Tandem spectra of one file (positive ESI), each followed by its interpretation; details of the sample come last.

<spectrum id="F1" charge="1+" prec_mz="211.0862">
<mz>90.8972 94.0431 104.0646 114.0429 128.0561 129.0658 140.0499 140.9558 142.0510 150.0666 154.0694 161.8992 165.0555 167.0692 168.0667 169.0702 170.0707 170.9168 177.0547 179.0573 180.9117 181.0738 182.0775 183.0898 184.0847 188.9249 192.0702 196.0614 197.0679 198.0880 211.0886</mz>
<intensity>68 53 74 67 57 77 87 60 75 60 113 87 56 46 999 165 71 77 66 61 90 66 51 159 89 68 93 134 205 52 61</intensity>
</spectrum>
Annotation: Likely formula C13H10N2O ([M+H]+, ion C13H11N2O+). RT = 93 s.
Structure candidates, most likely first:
Pyocyanin, C[n+]1c2ccccc2nc2c([O-])cccc21 as [M+H]+: 25%
C[n+]1c2ccccc2nc2cc(O)ccc21 as [M]+: 9%
2-Methoxyphenazine, COc1ccc2nc3ccccc3nc2c1 as [M+H]+: 5%
other: 61%
Assigned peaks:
m/z 211.0886 C13H11N2O+ (precursor)
m/z 196.0614 C12H8N2O+•
m/z 168.0667 C11H8N2+•
m/z 140.0499 C10H6N+ (loss of C3H5NO)

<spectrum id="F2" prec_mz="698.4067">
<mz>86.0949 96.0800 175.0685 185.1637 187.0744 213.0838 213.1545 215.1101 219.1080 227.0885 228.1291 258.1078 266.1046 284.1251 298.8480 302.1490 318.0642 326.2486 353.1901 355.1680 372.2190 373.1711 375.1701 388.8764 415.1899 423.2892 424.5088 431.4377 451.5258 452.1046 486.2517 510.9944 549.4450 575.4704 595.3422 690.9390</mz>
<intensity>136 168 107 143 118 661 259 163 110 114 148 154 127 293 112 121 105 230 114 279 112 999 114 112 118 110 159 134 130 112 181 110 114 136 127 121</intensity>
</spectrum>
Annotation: Unassigned. RT = 217 s

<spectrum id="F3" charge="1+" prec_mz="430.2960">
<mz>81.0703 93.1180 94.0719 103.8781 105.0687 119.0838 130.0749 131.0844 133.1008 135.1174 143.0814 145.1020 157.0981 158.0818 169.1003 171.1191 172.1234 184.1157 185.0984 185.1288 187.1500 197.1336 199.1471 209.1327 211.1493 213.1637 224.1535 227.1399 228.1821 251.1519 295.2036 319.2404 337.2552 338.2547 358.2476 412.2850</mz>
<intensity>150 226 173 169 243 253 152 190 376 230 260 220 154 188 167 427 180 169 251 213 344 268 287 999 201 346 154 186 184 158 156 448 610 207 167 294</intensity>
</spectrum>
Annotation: Ion formula C26H40NO4+; adduct and structure open. RT = 304 s.
Assigned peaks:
m/z 412.2850 C26H38NO3+ (loss of H2O)
m/z 358.2476 C23H34O3+•
m/z 319.2404 C24H31+
m/z 295.2036 C21H27O+
m/z 251.1519 C14H21NO3+•
m/z 213.1637 C16H21+
m/z 211.1493 C16H19+
m/z 209.1327 C16H17+
m/z 199.1471 C15H19+
m/z 197.1336 C15H17+
m/z 169.1003 C13H13+
m/z 158.0818 C7H12NO3+
m/z 145.1020 C11H13+
m/z 135.1174 C10H15+
m/z 133.1008 C10H13+
m/z 131.0844 C10H11+
m/z 105.0687 C8H9+
m/z 81.0703 C6H9+

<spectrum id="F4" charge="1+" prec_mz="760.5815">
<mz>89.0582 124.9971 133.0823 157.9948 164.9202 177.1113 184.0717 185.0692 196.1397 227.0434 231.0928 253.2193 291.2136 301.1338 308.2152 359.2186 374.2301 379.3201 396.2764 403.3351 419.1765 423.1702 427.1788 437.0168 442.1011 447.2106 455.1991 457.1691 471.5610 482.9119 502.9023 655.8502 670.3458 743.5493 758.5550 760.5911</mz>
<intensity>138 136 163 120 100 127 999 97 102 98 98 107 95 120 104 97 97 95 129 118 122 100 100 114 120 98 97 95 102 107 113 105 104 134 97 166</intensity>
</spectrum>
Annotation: phosphatidylcholine; PC 34:1; C42H82NO8P; [M+H]+. RT = 503 s.
Assigned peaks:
m/z 760.5911 C42H83NO8P+ (precursor)
m/z 396.2764 C22H38NO5+
m/z 379.3201 C24H43O3+
m/z 184.0717 C5H15NO4P+

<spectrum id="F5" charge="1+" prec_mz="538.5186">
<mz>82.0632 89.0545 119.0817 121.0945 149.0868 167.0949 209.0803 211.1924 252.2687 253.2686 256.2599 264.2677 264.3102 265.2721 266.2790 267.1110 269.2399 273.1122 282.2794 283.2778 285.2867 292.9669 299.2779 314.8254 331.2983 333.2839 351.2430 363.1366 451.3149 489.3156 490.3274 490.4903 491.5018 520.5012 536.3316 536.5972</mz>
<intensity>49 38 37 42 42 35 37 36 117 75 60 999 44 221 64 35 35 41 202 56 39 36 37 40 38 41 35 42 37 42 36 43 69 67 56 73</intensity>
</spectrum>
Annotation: Cer 18:1;O2/16:0, C34H67NO3, [M+H]+; ceramide by its class-specific fragments. RT = 525 s.
Assigned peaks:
m/z 282.2794 C18H36NO+
m/z 264.2677 C18H34N+
m/z 252.2687 C17H34N+

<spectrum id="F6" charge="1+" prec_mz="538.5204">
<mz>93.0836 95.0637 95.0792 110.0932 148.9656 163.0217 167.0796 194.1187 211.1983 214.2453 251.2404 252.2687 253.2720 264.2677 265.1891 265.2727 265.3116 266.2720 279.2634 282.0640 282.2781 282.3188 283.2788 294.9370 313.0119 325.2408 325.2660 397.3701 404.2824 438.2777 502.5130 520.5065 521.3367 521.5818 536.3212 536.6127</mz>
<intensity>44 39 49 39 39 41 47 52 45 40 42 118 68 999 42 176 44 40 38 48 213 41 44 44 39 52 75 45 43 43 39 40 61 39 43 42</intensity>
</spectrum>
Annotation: Level 3: Cer 18:1;O2/16:0 | C34H67NO3 | [M+H]+. RT = 526 s.
Assigned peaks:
m/z 397.3701 C25H49O3+
m/z 282.2781 C18H36NO+
m/z 264.2677 C18H34N+
m/z 252.2687 C17H34N+

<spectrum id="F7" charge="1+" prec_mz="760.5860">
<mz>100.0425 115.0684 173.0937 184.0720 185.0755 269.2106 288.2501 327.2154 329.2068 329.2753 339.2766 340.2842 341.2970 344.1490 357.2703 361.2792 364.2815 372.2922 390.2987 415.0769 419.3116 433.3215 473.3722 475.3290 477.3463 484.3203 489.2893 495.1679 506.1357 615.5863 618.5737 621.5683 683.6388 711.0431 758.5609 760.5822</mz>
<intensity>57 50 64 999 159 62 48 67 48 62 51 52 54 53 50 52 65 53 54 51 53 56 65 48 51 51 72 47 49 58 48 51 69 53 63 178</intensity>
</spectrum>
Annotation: Fragments are those of a phosphatidylcholine. Mass fits PC 34:1, C42H82NO8P, as [M+H]+. RT = 535 s.
Assigned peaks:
m/z 760.5822 C42H83NO8P+ (precursor)
m/z 473.3722 C27H54O4P+
m/z 390.2987 C24H40NO3+
m/z 340.2842 C20H38NO3+
m/z 329.2068 C14H34O6P+
m/z 327.2154 C18H31O5+
m/z 269.2106 C16H29O3+
m/z 184.0720 C5H15NO4P+

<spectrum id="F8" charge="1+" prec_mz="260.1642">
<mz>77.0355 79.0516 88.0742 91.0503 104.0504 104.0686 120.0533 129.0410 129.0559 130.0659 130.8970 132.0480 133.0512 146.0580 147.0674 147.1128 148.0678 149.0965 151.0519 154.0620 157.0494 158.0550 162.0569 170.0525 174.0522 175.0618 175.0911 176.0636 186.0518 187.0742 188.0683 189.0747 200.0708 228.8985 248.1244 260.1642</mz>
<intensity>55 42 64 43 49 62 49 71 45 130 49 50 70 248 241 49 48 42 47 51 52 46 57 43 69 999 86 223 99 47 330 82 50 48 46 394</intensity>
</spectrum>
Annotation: Likely formula C16H21NO2 ([M+H]+, ion C16H22NO2+). Class: Quinolines and derivatives. RT = 561 s.
Structure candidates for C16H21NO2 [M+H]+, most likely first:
2-heptyl-3-hydroxy-4(1H)-Quinolone, CCCCCCCc1nc2ccccc2c(O)c1O: 31%
other: 69%
Assigned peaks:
m/z 260.1642 C16H22NO2+ (precursor)
m/z 187.0742 C12H11O2+ (loss of C4H11N)
m/z 175.0618 C10H9NO2+•
m/z 149.0965 C10H13O+
m/z 147.0674 C9H9NO+•
m/z 130.0659 C9H8N+
m/z 104.0504 C7H6N+

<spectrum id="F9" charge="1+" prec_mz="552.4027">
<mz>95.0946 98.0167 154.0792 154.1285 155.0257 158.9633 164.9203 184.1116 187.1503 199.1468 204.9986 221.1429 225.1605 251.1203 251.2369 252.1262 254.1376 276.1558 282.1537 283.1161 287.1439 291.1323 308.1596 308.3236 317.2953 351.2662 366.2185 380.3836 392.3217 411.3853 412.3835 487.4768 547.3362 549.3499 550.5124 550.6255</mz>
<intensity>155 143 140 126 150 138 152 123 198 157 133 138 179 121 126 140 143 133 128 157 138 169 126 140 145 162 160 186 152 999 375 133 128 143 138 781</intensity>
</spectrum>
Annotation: Fragments are those of a lysophosphatidylethanolamine. Mass fits LPE 23:0, C28H58NO7P, as [M+H]+. RT = 567 s.
Assigned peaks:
m/z 411.3853 C26H51O3+
m/z 351.2662 C18H40O4P+
m/z 308.1596 C13H27NO5P+
m/z 254.1376 C13H20NO4+
m/z 251.2369 C17H31O+
m/z 225.1605 C10H26O3P+
m/z 199.1468 C15H19+
m/z 184.1116 C13H14N+

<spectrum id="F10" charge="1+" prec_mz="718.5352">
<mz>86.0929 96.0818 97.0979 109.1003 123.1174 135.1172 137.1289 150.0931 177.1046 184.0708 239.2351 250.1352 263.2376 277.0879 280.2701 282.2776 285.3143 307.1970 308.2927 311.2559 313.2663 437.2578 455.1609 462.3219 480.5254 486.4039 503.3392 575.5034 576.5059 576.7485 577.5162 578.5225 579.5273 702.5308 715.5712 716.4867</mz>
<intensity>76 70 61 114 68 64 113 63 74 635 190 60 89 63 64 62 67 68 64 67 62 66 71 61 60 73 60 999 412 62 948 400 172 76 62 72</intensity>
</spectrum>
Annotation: Ion formula C39H77NO8P+; adduct and structure open. RT = 614 s.
Assigned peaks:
m/z 577.5162 C37H69O4+
m/z 575.5034 C37H67O4+
m/z 486.4039 C28H57NO3P+
m/z 311.2559 C19H35O3+
m/z 308.2927 C20H38NO+
m/z 285.3143 C19H41O+
m/z 282.2776 C18H36NO+
m/z 263.2376 C18H31O+
m/z 239.2351 C16H31O+
m/z 135.1172 C10H15+
m/z 123.1174 C9H15+
m/z 109.1003 C8H13+
m/z 96.0818 C6H10N+

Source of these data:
Source: Pseudomonas aeruginosa
Acquired on: maXis
Treatment: bicarbonate
Strain: PAO1
Title: Bicarbonate and Pseudomonas 3D
Accession: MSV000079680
